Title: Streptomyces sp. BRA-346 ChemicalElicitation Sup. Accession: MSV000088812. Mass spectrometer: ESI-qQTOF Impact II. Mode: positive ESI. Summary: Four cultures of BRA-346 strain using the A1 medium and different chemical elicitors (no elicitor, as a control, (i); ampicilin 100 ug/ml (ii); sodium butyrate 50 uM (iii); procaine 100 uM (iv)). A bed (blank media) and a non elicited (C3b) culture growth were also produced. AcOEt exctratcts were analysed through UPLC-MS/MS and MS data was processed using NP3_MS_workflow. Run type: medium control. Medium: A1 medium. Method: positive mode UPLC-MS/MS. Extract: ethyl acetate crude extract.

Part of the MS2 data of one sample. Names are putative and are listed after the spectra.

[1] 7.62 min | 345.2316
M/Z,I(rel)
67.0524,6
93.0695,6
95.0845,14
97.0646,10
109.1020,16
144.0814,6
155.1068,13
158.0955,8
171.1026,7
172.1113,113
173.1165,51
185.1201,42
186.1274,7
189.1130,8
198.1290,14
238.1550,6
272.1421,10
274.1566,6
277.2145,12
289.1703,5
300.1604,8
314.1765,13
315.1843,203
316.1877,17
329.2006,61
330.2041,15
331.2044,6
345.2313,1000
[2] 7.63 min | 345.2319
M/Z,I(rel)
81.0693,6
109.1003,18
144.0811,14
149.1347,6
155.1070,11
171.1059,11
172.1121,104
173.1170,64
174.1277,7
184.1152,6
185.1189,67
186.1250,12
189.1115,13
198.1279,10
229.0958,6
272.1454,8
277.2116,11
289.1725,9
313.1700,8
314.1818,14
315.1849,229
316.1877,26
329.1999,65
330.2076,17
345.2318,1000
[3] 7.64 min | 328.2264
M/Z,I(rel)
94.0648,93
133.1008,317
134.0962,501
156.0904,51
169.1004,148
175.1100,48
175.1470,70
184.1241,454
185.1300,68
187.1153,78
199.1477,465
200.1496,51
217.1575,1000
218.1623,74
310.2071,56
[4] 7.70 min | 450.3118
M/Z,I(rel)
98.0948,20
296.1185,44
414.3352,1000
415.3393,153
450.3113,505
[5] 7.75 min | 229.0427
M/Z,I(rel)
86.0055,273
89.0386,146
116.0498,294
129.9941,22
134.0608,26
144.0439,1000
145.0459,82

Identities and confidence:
1 (345.2316): Ion formula C24H29N2+; adduct and structure open. (p = 0.99)
2 (345.2319): Ion formula C24H29N2+; adduct and structure open. (p = 0.99)
3 (328.2264): Ion formula C21H30NO2+; adduct and structure open. (p = 0.99)
4 (450.3118): No confident match or formula.
5 (229.0427): C12H9N2OS+; most likely C12H8N2OS as [M+H]+. No structure assigned. Class: Indoles and derivatives.
Ranked candidates for C12H8N2OS [M+H]+: Indothiazinone, O=C(c1nccs1)c1c[nH]c2ccccc12: 30% | O=C(c1cncs1)c1c[nH]c2ccccc12 (in silico): 6% | other: 64%
